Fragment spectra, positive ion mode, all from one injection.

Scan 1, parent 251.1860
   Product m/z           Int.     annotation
       99.0806              6 C6H11O+ (C6H16O4 lost)
      117.0911            100 C6H13O2+ (C6H14O3 lost)
      127.8456              5
      128.1424              4
      146.0600             37
      147.0556             16
      147.8777              5
      160.0761              6
      174.0551             54
      175.1338             15 C9H19O3+ (C3H8O2 lost)
      219.0764              6
      251.1844              8    precursor
Assignment: C12H27O5+; most likely C12H26O5 as [M+H]+. No structure assigned. Likely class: Organooxygen compounds. RT = 144 s.
Chance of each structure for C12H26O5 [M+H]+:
  Tetrapropylene glycol, CC(O)COC(C)COC(C)COC(C)CO: 0.30
  CC(O)COC(C)COCC(C)OCC(C)O: 0.08
  CC(O)COCC(C)OC(C)COCC(C)O: 0.04
  3-[3-[3-(3-hydroxypropoxy)propoxy]propoxy]propan-1-ol, OCCCOCCCOCCCOCCCO: 0.03
  something else: 0.55

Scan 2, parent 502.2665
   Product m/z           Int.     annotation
       84.0810             37      C5H10N+
      116.0707             68    C5H10NO2+
      120.0810             58      C8H10N+
      129.1023             71    C6H13N2O+
      139.0870              6    C7H11N2O+
      186.1283              5     C13H16N+
      222.1237             41  C11H16N3O2+
      231.1497             14   C14H19N2O+
      240.1344             39  C11H18N3O3+
      241.1346              6   C15H17N2O+
      258.1610              7   C15H20N3O+
      263.1392             55  C14H19N2O3+
      304.1661             15 C16H22N3O3+ (C9H14N2O3 lost)
      342.1798              4
      359.2080             19 C19H27N4O3+ (C6H9NO3 lost)
      369.1929             62 C20H25N4O3+ (C5H11NO3 lost)
      387.2032            100 C20H27N4O4+ (C5H9NO2 lost)
      502.2670             31    precursor
Assignment: C25H36N5O6+; most likely C25H35N5O6 as [M+H]+. No structure assigned. RT = 141 s.
Chance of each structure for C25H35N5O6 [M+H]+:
  NCCCCC(NC(=O)C1CCC(=O)N1)C(=O)NC(Cc1ccccc1)C(=O)N1CCCC1C(=O)O (in silico): 0.20
  something else: 0.80

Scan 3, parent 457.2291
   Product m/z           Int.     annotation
       84.0446             18      C4H6NO+
       86.0966             23      C5H12N+
       99.0922              3
      102.0551             65     C4H8NO2+
      127.0867             26    C6H11N2O+
      132.1019             12    C6H14NO2+
      155.0817             11   C7H11N2O2+
      197.0922            100   C9H13N2O3+
      197.1283              6  C10H17N2O2+
      213.0875              1
      215.1392              1
      243.1341              7  C11H19N2O4+
      298.1397              7 C13H20N3O5+ (C7H13NO3 lost)
      326.1349             12 C14H20N3O6+ (C6H13NO2 lost)
      344.1819              2
      393.2141              2
Assignment: C20H33N4O8+; most likely C20H32N4O8 as [M+H]+. No structure assigned. RT = 144 s

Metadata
Organism or sample type: Bacillus subtilis
Instrument: Q Exactive
Study: Bacillus-Fungus interaction IV
Tags: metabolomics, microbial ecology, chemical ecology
